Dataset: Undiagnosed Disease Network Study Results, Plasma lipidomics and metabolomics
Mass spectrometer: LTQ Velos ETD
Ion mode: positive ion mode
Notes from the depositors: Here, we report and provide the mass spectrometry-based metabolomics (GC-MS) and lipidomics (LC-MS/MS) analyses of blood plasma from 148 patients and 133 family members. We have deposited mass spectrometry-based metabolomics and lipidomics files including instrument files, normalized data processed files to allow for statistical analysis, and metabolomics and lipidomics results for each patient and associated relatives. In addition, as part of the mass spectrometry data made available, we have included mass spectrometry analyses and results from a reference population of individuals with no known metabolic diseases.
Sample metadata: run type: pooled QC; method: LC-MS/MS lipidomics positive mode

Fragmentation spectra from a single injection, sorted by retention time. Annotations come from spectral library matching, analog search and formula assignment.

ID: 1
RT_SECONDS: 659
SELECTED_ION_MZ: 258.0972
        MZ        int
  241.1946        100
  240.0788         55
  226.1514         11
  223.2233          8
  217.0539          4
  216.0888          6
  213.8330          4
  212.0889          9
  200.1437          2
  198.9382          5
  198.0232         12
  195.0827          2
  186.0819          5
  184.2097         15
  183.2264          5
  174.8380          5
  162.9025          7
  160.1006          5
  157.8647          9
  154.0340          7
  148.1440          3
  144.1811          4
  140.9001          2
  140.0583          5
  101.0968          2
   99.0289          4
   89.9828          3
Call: No annotation.

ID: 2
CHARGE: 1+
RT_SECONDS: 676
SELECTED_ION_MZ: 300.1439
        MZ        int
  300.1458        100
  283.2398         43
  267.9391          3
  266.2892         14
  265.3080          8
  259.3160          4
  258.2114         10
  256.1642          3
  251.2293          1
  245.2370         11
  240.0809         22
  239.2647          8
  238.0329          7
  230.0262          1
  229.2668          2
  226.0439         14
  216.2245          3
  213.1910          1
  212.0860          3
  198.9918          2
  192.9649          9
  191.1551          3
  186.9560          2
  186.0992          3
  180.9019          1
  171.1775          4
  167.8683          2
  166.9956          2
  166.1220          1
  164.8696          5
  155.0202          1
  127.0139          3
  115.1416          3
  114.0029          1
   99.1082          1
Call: No annotation.

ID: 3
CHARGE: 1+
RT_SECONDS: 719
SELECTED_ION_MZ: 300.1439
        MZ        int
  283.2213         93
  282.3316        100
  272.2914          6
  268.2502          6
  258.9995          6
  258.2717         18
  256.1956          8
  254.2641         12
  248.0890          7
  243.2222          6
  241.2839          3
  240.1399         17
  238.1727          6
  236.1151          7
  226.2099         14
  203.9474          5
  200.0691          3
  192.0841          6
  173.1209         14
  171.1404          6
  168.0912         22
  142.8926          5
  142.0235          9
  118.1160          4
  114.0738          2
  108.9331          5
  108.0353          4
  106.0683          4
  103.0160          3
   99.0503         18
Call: Not annotated.

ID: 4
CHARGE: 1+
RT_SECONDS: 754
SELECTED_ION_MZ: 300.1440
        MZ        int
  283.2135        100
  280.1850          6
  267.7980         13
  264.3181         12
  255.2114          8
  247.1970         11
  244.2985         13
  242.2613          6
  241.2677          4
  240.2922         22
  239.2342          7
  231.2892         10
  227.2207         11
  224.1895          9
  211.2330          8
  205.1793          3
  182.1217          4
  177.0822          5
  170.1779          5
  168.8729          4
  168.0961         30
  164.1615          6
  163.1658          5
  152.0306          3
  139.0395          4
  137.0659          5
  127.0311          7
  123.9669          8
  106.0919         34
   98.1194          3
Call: Unassigned.

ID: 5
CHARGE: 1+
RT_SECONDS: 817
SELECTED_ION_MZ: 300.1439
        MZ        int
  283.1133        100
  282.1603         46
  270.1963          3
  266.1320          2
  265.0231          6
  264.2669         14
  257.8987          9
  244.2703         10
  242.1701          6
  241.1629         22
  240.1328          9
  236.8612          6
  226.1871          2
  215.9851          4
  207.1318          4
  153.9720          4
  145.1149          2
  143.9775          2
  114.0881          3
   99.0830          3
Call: No confident match or formula.

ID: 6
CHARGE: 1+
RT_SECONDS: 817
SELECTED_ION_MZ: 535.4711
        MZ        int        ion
  535.4719        100 C34H63O4+ (precursor)
  371.1629          1
  253.2526         10 C17H33O+
  235.2422          3  C17H31+
  209.1901         21 C14H25O+
  191.1794         11  C14H23+
  179.1789          1
  165.1636          1
  153.1275          1 C10H17O+
  151.1482          2  C11H19+
  149.1325          6  C11H17+
  139.1116          1  C9H15O+
  137.1325          5  C10H17+
  135.1169         17  C10H15+
  125.1326          1   C9H17+
  125.0966          1
  123.1168         12   C9H15+
  121.1011         21   C9H13+
  113.0959          1
  111.1167          8   C8H15+
  111.0803          2  C7H11O+
  109.1010         29   C8H13+
  107.0854          5   C8H11+
   99.0803          1
   97.1009         16   C7H13+
   97.0645          1
   95.0853         28   C7H11+
   93.0695          5    C7H9+
Call: Ion formula C34H63O4+; adduct and structure open. Class: Glycerolipids. Estimated probability 0.95.

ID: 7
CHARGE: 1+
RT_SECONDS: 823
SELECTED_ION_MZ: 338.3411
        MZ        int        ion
  338.3423        100 C22H44NO+ (precursor)
  321.3158         38 C22H41O+ loss of NH3
  303.3053         35 C22H39+ loss of H2O + NH3
  282.2796          4 C18H36NO+ loss of C4H8
  268.2639          4 C17H34NO+ loss of C5H10
  254.2482          4 C16H32NO+ loss of C6H12
  240.2329          5 C15H30NO+ loss of C7H14
  226.2172          5 C14H28NO+
  212.2014          6 C13H26NO+
  205.1956          4
  198.1857          5 C12H24NO+
  191.1799          4
  184.1700          5 C11H22NO+
  177.1642          6  C13H21+
  170.1542          6 C10H20NO+
  163.1485          8  C12H19+
  156.1386          7 C9H18NO+
  153.1278          5 C10H17O+
  149.1328         11  C11H17+
  142.1230          8 C8H16NO+
  139.1121          6  C9H15O+
  137.1327          4  C10H17+
  135.1172         13  C10H15+
  128.1072         10 C7H14NO+
  125.1327          5   C9H17+
  125.0964          5
  123.1170          7   C9H15+
  121.1014          8   C9H13+
  114.0915         11 C6H12NO+
  111.1170         12   C8H15+
  111.0806          5
  109.1013          9   C8H13+
  100.0757          6
   97.1011         16   C7H13+
   97.0648          4
   95.0855         10
Call: FA 22:1 amide, C22H43NO, [M+H]+ (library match). Class: fatty acid amide.

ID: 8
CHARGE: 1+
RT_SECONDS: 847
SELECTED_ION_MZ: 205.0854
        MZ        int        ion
  205.0859        100 C12H13O3+ (precursor)
  177.0907          8 C11H13O2+ loss of CO
  121.1011          7 C9H13+ loss of C3O3
   96.0172          6
Call: Ion formula C12H13O3+; adduct and structure open. Estimated probability 0.96.
Candidates for C12H12O3 [M+H]+, with the chance of each: 2,4,6-trimethylbenzene-1,3,5-tricarbaldehyde, Cc1c(C=O)c(C)c(C=O)c(C)c1C=O, p=23%; 2-(7-methoxy-1-oxo-2,3-dihydroinden-4-yl)acetaldehyde, COc1ccc(CC=O)c2c1C(=O)CC2, p=4%; other, p=73%

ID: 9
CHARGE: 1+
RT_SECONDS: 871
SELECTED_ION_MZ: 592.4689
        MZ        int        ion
  592.4695         73 C32H67NO6P+ (precursor)
  184.0733         23 C5H15NO4P+
  124.9998          4 C2H6O4P+
  104.1068        100 C5H14NO+
Call: Lipid LPC O-24:1 (C32H66NO6P, [M+H]+); chains and positions are not fixed. Estimated probability 0.94.

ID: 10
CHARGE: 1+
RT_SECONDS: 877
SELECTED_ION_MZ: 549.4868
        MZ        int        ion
  549.4872        100 C35H65O4+ (precursor)
  531.4017          1
  395.4065          1
  377.3974          4
  376.3937          2
  239.2369         11 C16H31O+
  237.2213         19 C16H29O+
  221.2266          2  C16H29+
  219.2108          8  C16H27+
  177.1644          1  C13H21+
  167.1423          1
  165.1630          1
  163.1483          3  C12H19+
  153.1274          3 C10H17O+
  151.1482          3  C11H19+
  149.1325          8  C11H17+
  139.1116          1
  137.1325          9  C10H17+
  135.1169         15  C10H15+
  133.0856          1
  127.1115          1
  125.1323          2   C9H17+
  125.0963          1
  123.1167         16   C9H15+
  121.1011         16   C9H13+
  113.0965          1
  111.1168          8   C8H15+
  111.0802          2  C7H11O+
  109.1010         20   C8H13+
  107.0853          4   C8H11+
   99.0802          1
   97.1009         13   C7H13+
   95.0853         31   C7H11+
   93.0696          4    C7H9+
Call: Ion C35H65O4+, likely [M+H-H2O]+ of C35H66O5; structure open. Class: Glycerolipids. Estimated probability 0.92.

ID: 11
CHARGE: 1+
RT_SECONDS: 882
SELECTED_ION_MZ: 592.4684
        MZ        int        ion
  592.4692         65 C32H67NO6P+ (precursor)
  184.0732         23 C5H15NO4P+
  124.9998          3
  104.1068        100 C5H14NO+
Call: Lipid LPC O-24:1 (C32H66NO6P, [M+H]+); chains and positions are not fixed. Estimated probability 0.94.

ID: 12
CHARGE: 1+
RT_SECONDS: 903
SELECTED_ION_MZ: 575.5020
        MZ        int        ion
  575.5036        100 C37H67O4+ (precursor)
  319.2640          1
  263.2369         15 C18H31O+
  245.2264          4  C18H29+
  239.2370         12 C16H31O+
  221.2262          2  C16H29+
  193.1589          1
  189.1640          1
  177.1637          2  C13H21+
  175.1481          5  C13H19+
  165.1639          2  C12H21+
  163.1480          4  C12H19+
  161.1324          6  C12H17+
  153.1276          2 C10H17O+
  151.1482          3  C11H19+
  149.1324          4  C11H17+
  147.1168          6  C11H15+
  137.1325         10  C10H17+
  135.1169          7  C10H15+
  133.1013          6  C10H13+
  127.1120          1
  125.1325          2
  123.1168         18   C9H15+
  121.1011          7   C9H13+
  119.0855          3   C9H11+
  111.1167          3   C8H15+
  111.0801          1
  109.1010         26   C8H13+
  107.0854          6   C8H11+
  105.0699          2    C8H9+
   99.0802          1
   97.1009          8   C7H13+
   97.0646          1
   95.0853         40   C7H11+
   93.0696          7    C7H9+
   91.0539          3    C7H7+
Call: Ion formula C37H67O4+; adduct and structure open. Class: Glycerolipids. Estimated probability 0.99.

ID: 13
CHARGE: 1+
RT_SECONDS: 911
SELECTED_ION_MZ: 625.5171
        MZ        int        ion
  625.5165         59 C41H69O4+ (precursor)
  393.2993         11 C24H41O4+
  339.2891        100 C21H39O3+
  269.2267          8  C20H29+
  265.2524         15 C18H33O+
  247.2417          8  C18H31+
  203.1795         22  C15H23+
  201.1626          4  C15H21+
  185.1323          6  C14H17+
  171.1167          8  C13H15+
  163.1478          5  C12H19+
  161.1321          5  C12H17+
  159.1165          5  C12H15+
  157.1014          5  C12H13+
  149.1323          8  C11H17+
  147.1165         10  C11H15+
  145.1013          7  C11H13+
  143.0859          5  C11H11+
  137.1324          5  C10H17+
  135.1168         20  C10H15+
  133.1012         21  C10H13+
  131.0854         13  C10H11+
  123.1166         10   C9H15+
  123.0804          5  C8H11O+
  121.1010         29   C9H13+
  119.0854         28   C9H11+
  117.0697         13    C9H9+
  111.1166          6   C8H15+
  109.1010         22   C8H13+
  107.0854         16   C8H11+
  105.0697         22    C8H9+
   97.1010         13   C7H13+
   97.0648          5   C6H9O+
   95.0853         42   C7H11+
   93.0695         20    C7H9+
   91.0538         23    C7H7+
Call: Ion C41H69O4+, likely [M+H-H2O]+ of C41H70O5; structure open. Class: Glycerolipids. Estimated probability 0.98.

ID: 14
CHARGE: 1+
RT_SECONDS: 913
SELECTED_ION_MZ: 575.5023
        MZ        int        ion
  575.5033        100 C37H67O4+ (precursor)
  263.2368         14 C18H31O+
  245.2258          5  C18H29+
  239.2367         11 C16H31O+
  237.2227          1
  221.2265          2  C16H29+
  193.1581          1
  189.1643          2  C14H21+
  179.1788          1
  177.1641          1
  175.1480          4  C13H19+
  165.1636          2  C12H21+
  163.1481          5  C12H19+
  161.1323          6  C12H17+
  153.1274          2 C10H17O+
  151.1481          4  C11H19+
  149.1322          6  C11H17+
  147.1169          6  C11H15+
  137.1324          9  C10H17+
  135.1168          8  C10H15+
  133.1011          6  C10H13+
  125.1326          2   C9H17+
  123.1167         19   C9H15+
  121.1010          9   C9H13+
  119.0854          4   C9H11+
  111.1166          4   C8H15+
  111.0799          1
  109.1010         26   C8H13+
  107.0854          5   C8H11+
  105.0696          2    C8H9+
   99.0804          1
   97.1009          9   C7H13+
   97.0648          2   C6H9O+
   95.0852         40   C7H11+
   93.0695          5    C7H9+
   91.0540          3    C7H7+
Call: Ion formula C37H67O4+; adduct and structure open. Class: Glycerolipids. Estimated probability 0.99.

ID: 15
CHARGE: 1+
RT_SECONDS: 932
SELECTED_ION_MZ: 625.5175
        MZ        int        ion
  625.5162         47 C41H69O4+ (precursor)
  393.2999          9 C24H41O4+
  341.3044          5 C21H41O3+
  339.2892        100 C21H39O3+
  269.2263          7  C20H29+
  265.2524         13 C18H33O+
  247.2424          7  C18H31+
  203.1794         22  C15H23+
  185.1326          3
  175.1481          4  C13H19+
  171.1170          5  C13H15+
  163.1483          5  C12H19+
  161.1325          7  C12H17+
  159.1168          3
  157.1011          6  C12H13+
  149.1323         11  C11H17+
  147.1168          9  C11H15+
  145.1010          7  C11H13+
  143.0854          3
  135.1168         21  C10H15+
  133.1010         19  C10H13+
  131.0854         10  C10H11+
  129.0702          5   C10H9+
  123.1167         10   C9H15+
  121.1011         25   C9H13+
  119.0854         25   C9H11+
  117.0696          9    C9H9+
  111.1168          6   C8H15+
  109.1011         21   C8H13+
  107.0853         13   C8H11+
  105.0697         19    C8H9+
   97.1010         13   C7H13+
   97.0647          4
   95.0853         36   C7H11+
   93.0696         15    C7H9+
   91.0539         21    C7H7+
Call: Ion C41H69O4+, likely [M+H-H2O]+ of C41H70O5; structure open. Class: Glycerolipids. Estimated probability 0.98.

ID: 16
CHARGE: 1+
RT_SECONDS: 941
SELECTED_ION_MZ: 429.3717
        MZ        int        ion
  429.3727         63 C29H49O2+ (precursor)
  411.3622          4 C29H47O+ loss of H2O
  401.3421          6 C27H45O2+ loss of C2H4
  373.3105          3
  359.2952          3
  345.2794          2
  331.2635          2
  317.2475          3
  303.2320          5 C20H31O2+
  289.2165          5 C19H29O2+
  275.2006          4 C18H27O2+
  261.1851          4
  247.1694          5 C16H23O2+
  233.1538          7 C15H21O2+
  219.1382         12 C14H19O2+
  215.1433          3
  205.1224         14 C13H17O2+
  201.1277          3
  191.1068         11 C12H15O2+
  189.1274          2
  187.1122          2
  177.0911          8 C11H13O2+
  175.1120          5 C12H15O+
  165.0911        100 C10H13O2+
  163.1120         20 C11H15O+
  149.0963          6 C10H13O+
   95.0854          3
Call: Ion formula C29H49O2+; adduct and structure open. Class: Prenol lipids. Estimated probability 0.98.

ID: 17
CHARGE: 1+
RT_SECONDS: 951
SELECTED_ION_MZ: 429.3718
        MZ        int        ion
  429.3724         58 C29H49O2+ (precursor)
  411.3622          4
  401.3417          6 C27H45O2+ loss of C2H4
  373.3109          3
  359.2949          2
  345.2791          2
  331.2635          2
  317.2471          3
  303.2321          5 C20H31O2+
  289.2163          5 C19H29O2+
  275.2001          4 C18H27O2+
  261.1852          4
  247.1692          4 C16H23O2+
  233.1535          7 C15H21O2+
  219.1380         11 C14H19O2+
  215.1430          3
  205.1223         13 C13H17O2+
  201.1274          3
  191.1067         11 C12H15O2+
  189.1280          2
  177.0909          9 C11H13O2+
  175.1118          6 C12H15O+
  165.0910        100 C10H13O2+
  163.1118         19 C11H15O+
  149.0961          7 C10H13O+
  109.1011          2
   95.0853          3
Call: Ion formula C29H49O2+; adduct and structure open. Class: Prenol lipids. Estimated probability 0.99.

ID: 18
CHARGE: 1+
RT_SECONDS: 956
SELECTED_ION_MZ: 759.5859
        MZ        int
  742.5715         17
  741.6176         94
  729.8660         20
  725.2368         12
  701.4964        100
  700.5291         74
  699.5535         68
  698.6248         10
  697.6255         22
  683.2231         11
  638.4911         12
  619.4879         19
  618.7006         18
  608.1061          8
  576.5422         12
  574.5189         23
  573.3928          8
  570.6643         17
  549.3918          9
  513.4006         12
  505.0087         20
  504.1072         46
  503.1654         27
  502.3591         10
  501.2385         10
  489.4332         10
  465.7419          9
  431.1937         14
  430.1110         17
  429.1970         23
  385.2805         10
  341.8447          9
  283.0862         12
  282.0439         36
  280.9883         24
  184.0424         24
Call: No annotation.
